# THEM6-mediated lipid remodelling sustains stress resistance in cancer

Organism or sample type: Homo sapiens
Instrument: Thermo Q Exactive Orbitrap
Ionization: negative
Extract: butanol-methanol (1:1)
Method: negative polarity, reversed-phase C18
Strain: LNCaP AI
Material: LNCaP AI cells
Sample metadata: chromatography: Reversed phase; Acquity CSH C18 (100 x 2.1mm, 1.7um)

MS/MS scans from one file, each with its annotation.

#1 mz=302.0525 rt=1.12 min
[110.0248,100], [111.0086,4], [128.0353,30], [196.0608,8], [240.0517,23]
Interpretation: Ion C11H12NO9-, likely [M-H]- of C11H13NO9; structure open. Likely class: Carboxylic acids and derivatives. Confidence 0.98.
Structure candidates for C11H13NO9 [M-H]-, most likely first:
  O=C(O)CCC(C(=O)O)N1C(=O)CC(O)(CC(=O)O)C1=O, p=12%
  O=C(O)C=C(CC(=O)NC(CCC(=O)O)C(=O)O)C(=O)O (in silico), p=11%
  not listed, p=77%

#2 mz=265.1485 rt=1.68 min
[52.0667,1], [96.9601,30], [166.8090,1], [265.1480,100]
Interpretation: Ion C12H25O4S-, likely [M-H]- of C12H26O4S; structure open. Likely class: Organic sulfuric acids and derivatives. Confidence 0.92.
Structure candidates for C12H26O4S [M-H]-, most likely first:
  Dodecyl sulfate, CCCCCCCCCCCCOS(=O)(=O)O, p=30%
  dodecan-5-yl hydrogen sulfate, CCCCCCCC(CCCC)OS(=O)(=O)O, p=4%
  dodecan-4-yl hydrogen sulfate, CCCCCCCCC(CCC)OS(=O)(=O)O, p=4%
  dodecan-6-yl hydrogen sulfate, CCCCCCC(CCCCC)OS(=O)(=O)O, p=3%
  2-methylundecyl hydrogen sulfate, CCCCCCCCCC(C)COS(=O)(=O)O, p=3%
  not listed, p=56%

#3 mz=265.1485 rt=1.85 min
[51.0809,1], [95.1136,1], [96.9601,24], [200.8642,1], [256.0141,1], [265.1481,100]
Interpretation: Ion C12H25O4S-, likely [M-H]- of C12H26O4S; structure open. Confidence 0.92.
Structure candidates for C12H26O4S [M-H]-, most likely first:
  Dodecyl sulfate, CCCCCCCCCCCCOS(=O)(=O)O, p=30%
  dodecan-5-yl hydrogen sulfate, CCCCCCCC(CCCC)OS(=O)(=O)O, p=4%
  dodecan-4-yl hydrogen sulfate, CCCCCCCCC(CCC)OS(=O)(=O)O, p=3%
  not listed, p=63%

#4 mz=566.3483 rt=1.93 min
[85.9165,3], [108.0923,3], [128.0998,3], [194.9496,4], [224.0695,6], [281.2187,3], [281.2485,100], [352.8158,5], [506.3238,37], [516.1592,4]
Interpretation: LPC 18:1, C26H52NO7P, [M+HCOO]-; lysophosphatidylcholine by its class-specific fragments. The chain is known only by its carbons and double bonds.

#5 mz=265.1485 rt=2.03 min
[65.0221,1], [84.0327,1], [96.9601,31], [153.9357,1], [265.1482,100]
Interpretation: Ion C12H25O4S-, likely [M-H]- of C12H26O4S; structure open. Likely class: Organic sulfuric acids and derivatives. Confidence 0.92.
Structure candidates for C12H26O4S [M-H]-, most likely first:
  Dodecyl sulfate, CCCCCCCCCCCCOS(=O)(=O)O, p=30%
  dodecan-5-yl hydrogen sulfate, CCCCCCCC(CCCC)OS(=O)(=O)O, p=4%
  dodecan-4-yl hydrogen sulfate, CCCCCCCCC(CCC)OS(=O)(=O)O, p=3%
  not listed, p=63%

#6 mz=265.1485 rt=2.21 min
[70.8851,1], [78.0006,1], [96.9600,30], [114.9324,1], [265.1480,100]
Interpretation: Ion C12H25O4S-, likely [M-H]- of C12H26O4S; structure open. Confidence 0.92.
Structure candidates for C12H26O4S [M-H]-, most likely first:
  Dodecyl sulfate, CCCCCCCCCCCCOS(=O)(=O)O, p=30%
  dodecan-5-yl hydrogen sulfate, CCCCCCCC(CCCC)OS(=O)(=O)O, p=4%
  dodecan-4-yl hydrogen sulfate, CCCCCCCCC(CCC)OS(=O)(=O)O, p=3%
  not listed, p=63%

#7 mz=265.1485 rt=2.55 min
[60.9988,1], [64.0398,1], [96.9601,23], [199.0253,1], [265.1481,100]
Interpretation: Ion C12H25O4S-, likely [M-H]- of C12H26O4S; structure open. Confidence 0.92.
Structure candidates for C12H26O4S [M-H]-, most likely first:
  Dodecyl sulfate, CCCCCCCCCCCCOS(=O)(=O)O, p=30%
  dodecan-5-yl hydrogen sulfate, CCCCCCCC(CCCC)OS(=O)(=O)O, p=4%
  dodecan-4-yl hydrogen sulfate, CCCCCCCCC(CCC)OS(=O)(=O)O, p=3%
  dodecan-6-yl hydrogen sulfate, CCCCCCC(CCCCC)OS(=O)(=O)O, p=3%
  not listed, p=60%

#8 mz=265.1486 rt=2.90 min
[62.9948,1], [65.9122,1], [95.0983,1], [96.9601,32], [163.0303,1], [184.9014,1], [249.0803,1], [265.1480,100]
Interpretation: Ion C12H25O4S-, likely [M-H]- of C12H26O4S; structure open. Confidence 0.96.
Structure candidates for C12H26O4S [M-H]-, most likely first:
  Dodecyl sulfate, CCCCCCCCCCCCOS(=O)(=O)O, p=30%
  dodecan-5-yl hydrogen sulfate, CCCCCCCC(CCCC)OS(=O)(=O)O, p=4%
  dodecan-4-yl hydrogen sulfate, CCCCCCCCC(CCC)OS(=O)(=O)O, p=4%
  not listed, p=62%

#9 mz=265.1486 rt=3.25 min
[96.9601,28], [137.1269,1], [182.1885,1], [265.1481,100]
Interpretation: Ion C12H25O4S-, likely [M-H]- of C12H26O4S; structure open. Likely class: Organic sulfuric acids and derivatives. Confidence 0.92.
Structure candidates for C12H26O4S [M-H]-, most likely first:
  Dodecyl sulfate, CCCCCCCCCCCCOS(=O)(=O)O, p=30%
  dodecan-5-yl hydrogen sulfate, CCCCCCCC(CCCC)OS(=O)(=O)O, p=4%
  dodecan-4-yl hydrogen sulfate, CCCCCCCCC(CCC)OS(=O)(=O)O, p=3%
  dodecan-6-yl hydrogen sulfate, CCCCCCC(CCCCC)OS(=O)(=O)O, p=3%
  not listed, p=60%

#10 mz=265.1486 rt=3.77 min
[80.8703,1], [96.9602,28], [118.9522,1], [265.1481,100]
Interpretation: Ion C12H25O4S-, likely [M-H]- of C12H26O4S; structure open. Confidence 0.92.
Structure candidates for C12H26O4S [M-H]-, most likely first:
  Dodecyl sulfate, CCCCCCCCCCCCOS(=O)(=O)O, p=30%
  dodecan-5-yl hydrogen sulfate, CCCCCCCC(CCCC)OS(=O)(=O)O, p=4%
  dodecan-4-yl hydrogen sulfate, CCCCCCCCC(CCC)OS(=O)(=O)O, p=3%
  dodecan-6-yl hydrogen sulfate, CCCCCCC(CCCCC)OS(=O)(=O)O, p=3%
  not listed, p=60%

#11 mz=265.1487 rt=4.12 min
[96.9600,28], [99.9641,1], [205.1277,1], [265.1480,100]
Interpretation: Ion C12H25O4S-, likely [M-H]- of C12H26O4S; structure open. Confidence 0.97.
Structure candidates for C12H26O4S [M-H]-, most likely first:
  Dodecyl sulfate, CCCCCCCCCCCCOS(=O)(=O)O, p=30%
  dodecan-5-yl hydrogen sulfate, CCCCCCCC(CCCC)OS(=O)(=O)O, p=5%
  dodecan-4-yl hydrogen sulfate, CCCCCCCCC(CCC)OS(=O)(=O)O, p=4%
  dodecan-6-yl hydrogen sulfate, CCCCCCC(CCCCC)OS(=O)(=O)O, p=3%
  not listed, p=58%

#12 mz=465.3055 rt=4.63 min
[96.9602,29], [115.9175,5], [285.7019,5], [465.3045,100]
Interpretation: Ion C27H45O4S-, likely [M-H]- of C27H46O4S; structure open. Confidence 0.95.
Structure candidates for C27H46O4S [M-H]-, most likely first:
  cholesterol sulfate, CC(C)CCCC(C)C1CCC2C3CC=C4CC(OS(=O)(=O)O)CCC4(C)C3CCC12C, p=37%
  CC(CCC(C)(C)C)C1CCC2C3CC=C4CC(OS(=O)(=O)O)CCC4(C)C3CCC12C, p=12%
  CC(C)CCCC(C)C1CC2C3CC=C4CC(OS(=O)(=O)O)CCC4(C)C3CCC2(C)C1, p=8%
  CC(C)CCCC(C)C1CCC2C3CC=C4CCCC(OS(=O)(=O)O)C4(C)C3CCC12C, p=6%
  5a-cholest-7-en-3b-ol sulfate, CC(C)CCCC(C)C1CCC2C3=CCC4CC(OS(=O)(=O)O)CCC4(C)C3CCC21C, p=4%
  not listed, p=33%

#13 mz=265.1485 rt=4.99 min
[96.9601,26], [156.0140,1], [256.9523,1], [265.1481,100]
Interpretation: Ion C12H25O4S-, likely [M-H]- of C12H26O4S; structure open. Likely class: Organic sulfuric acids and derivatives. Confidence 0.92.
Structure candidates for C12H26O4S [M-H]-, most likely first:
  Dodecyl sulfate, CCCCCCCCCCCCOS(=O)(=O)O, p=30%
  dodecan-5-yl hydrogen sulfate, CCCCCCCC(CCCC)OS(=O)(=O)O, p=4%
  dodecan-4-yl hydrogen sulfate, CCCCCCCCC(CCC)OS(=O)(=O)O, p=3%
  2-butyloctyl hydrogen sulfate, CCCCCCC(CCCC)COS(=O)(=O)O, p=3%
  dodecan-6-yl hydrogen sulfate, CCCCCCC(CCCCC)OS(=O)(=O)O, p=3%
  not listed, p=57%

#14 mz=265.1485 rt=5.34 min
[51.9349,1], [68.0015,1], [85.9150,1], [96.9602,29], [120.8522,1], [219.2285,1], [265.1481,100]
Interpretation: Ion C12H25O4S-, likely [M-H]- of C12H26O4S; structure open. Confidence 0.93.
Structure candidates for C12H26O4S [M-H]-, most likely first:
  Dodecyl sulfate, CCCCCCCCCCCCOS(=O)(=O)O, p=30%
  dodecan-5-yl hydrogen sulfate, CCCCCCCC(CCCC)OS(=O)(=O)O, p=3%
  not listed, p=67%

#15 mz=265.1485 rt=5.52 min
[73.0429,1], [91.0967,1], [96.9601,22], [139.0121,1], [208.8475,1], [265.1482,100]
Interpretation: Ion C12H25O4S-, likely [M-H]- of C12H26O4S; structure open. Confidence 0.92.
Structure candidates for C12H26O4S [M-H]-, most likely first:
  Dodecyl sulfate, CCCCCCCCCCCCOS(=O)(=O)O, p=30%
  dodecan-5-yl hydrogen sulfate, CCCCCCCC(CCCC)OS(=O)(=O)O, p=5%
  dodecan-4-yl hydrogen sulfate, CCCCCCCCC(CCC)OS(=O)(=O)O, p=5%
  dodecan-6-yl hydrogen sulfate, CCCCCCC(CCCCC)OS(=O)(=O)O, p=4%
  not listed, p=56%

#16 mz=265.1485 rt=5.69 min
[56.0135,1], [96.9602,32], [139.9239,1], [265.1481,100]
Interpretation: Ion C12H25O4S-, likely [M-H]- of C12H26O4S; structure open. Confidence 0.92.
Structure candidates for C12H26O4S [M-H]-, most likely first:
  Dodecyl sulfate, CCCCCCCCCCCCOS(=O)(=O)O, p=30%
  dodecan-5-yl hydrogen sulfate, CCCCCCCC(CCCC)OS(=O)(=O)O, p=4%
  dodecan-4-yl hydrogen sulfate, CCCCCCCCC(CCC)OS(=O)(=O)O, p=4%
  dodecan-6-yl hydrogen sulfate, CCCCCCC(CCCCC)OS(=O)(=O)O, p=3%
  2-methylundecyl hydrogen sulfate, CCCCCCCCCC(C)COS(=O)(=O)O, p=3%
  not listed, p=56%

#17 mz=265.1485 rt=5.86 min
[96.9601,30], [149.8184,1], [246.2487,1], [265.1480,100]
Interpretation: Ion C12H25O4S-, likely [M-H]- of C12H26O4S; structure open. Confidence 0.92.
Structure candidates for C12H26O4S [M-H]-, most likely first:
  Dodecyl sulfate, CCCCCCCCCCCCOS(=O)(=O)O, p=30%
  dodecan-5-yl hydrogen sulfate, CCCCCCCC(CCCC)OS(=O)(=O)O, p=4%
  dodecan-4-yl hydrogen sulfate, CCCCCCCCC(CCC)OS(=O)(=O)O, p=3%
  dodecan-6-yl hydrogen sulfate, CCCCCCC(CCCCC)OS(=O)(=O)O, p=3%
  not listed, p=60%

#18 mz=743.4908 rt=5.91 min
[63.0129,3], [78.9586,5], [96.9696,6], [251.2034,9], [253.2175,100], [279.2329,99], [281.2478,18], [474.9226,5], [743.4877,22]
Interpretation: Ion formula probably C40H72O10P-.

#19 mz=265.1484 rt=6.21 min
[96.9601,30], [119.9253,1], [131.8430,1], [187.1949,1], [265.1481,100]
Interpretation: Ion C12H25O4S-, likely [M-H]- of C12H26O4S; structure open. Confidence 0.92.
Structure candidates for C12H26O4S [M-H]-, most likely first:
  Dodecyl sulfate, CCCCCCCCCCCCOS(=O)(=O)O, p=30%
  dodecan-5-yl hydrogen sulfate, CCCCCCCC(CCCC)OS(=O)(=O)O, p=4%
  dodecan-4-yl hydrogen sulfate, CCCCCCCCC(CCC)OS(=O)(=O)O, p=3%
  not listed, p=63%

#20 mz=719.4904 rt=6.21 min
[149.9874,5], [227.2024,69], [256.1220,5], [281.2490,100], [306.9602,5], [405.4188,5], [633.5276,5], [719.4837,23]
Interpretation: Ion formula probably C38H72O10P-.

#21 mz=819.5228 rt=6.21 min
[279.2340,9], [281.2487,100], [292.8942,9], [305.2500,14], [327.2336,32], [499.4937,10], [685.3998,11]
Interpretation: Ion C46H76O10P-, likely [M-H]- of C46H77O10P; structure open. Likely class: Glycerophospholipids. Confidence 0.97.

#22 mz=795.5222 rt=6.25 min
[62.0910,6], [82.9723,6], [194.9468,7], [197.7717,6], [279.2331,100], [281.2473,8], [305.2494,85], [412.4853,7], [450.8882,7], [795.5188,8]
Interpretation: Ion C44H76O10P-, likely [M-H]- of C44H77O10P; structure open. Confidence 0.96.

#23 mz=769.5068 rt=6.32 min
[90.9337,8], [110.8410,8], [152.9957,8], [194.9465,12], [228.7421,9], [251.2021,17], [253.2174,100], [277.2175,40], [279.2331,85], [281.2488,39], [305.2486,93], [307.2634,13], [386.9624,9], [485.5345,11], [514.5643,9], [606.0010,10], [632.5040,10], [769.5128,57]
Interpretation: Lipid: PG 36:4 (C42H75O10P, [M-H]-).

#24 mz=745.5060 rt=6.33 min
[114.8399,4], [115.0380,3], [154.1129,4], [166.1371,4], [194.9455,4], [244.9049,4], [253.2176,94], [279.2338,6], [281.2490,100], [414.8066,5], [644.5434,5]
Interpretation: Ion C40H74O10P-, likely [M-H]- of C40H75O10P; structure open. Confidence 0.95.

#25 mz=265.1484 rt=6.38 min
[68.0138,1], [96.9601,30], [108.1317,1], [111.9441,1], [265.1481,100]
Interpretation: Ion C12H25O4S-, likely [M-H]- of C12H26O4S; structure open. Likely class: Organic sulfuric acids and derivatives. Confidence 0.92.
Structure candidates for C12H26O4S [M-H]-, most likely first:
  Dodecyl sulfate, CCCCCCCCCCCCOS(=O)(=O)O, p=30%
  dodecan-5-yl hydrogen sulfate, CCCCCCCC(CCCC)OS(=O)(=O)O, p=4%
  not listed, p=66%

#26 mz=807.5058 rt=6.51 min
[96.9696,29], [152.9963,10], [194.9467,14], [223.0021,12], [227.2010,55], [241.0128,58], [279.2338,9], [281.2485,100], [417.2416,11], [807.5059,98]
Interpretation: Head-group and chain ions give phosphatidylinositol: PI 14:0_18:1, C41H77O13P, [M-H]-. Double-bond positions are not determined.

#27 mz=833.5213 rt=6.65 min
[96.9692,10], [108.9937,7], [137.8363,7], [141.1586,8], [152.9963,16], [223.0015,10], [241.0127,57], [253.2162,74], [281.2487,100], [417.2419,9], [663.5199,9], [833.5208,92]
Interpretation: Fragments are those of a phosphatidylinositol. Mass fits PI 16:1_18:1, C43H79O13P, as [M-H]-. Double-bond positions are not determined.

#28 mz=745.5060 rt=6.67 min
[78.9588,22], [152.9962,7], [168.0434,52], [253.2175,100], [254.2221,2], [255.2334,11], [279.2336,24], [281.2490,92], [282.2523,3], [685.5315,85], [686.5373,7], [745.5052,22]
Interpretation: Lipid: PG 16:1_18:1 (C40H75O10P, [M-H]-).

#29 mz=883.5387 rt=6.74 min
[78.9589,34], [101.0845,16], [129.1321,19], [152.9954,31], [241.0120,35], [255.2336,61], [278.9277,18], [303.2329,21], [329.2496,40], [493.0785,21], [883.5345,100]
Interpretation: Lipid: PI 16:0_22:5 (C47H81O13P, [M-H]-). Chain lengths come from the fragments; sn-positions and double-bond positions are open.
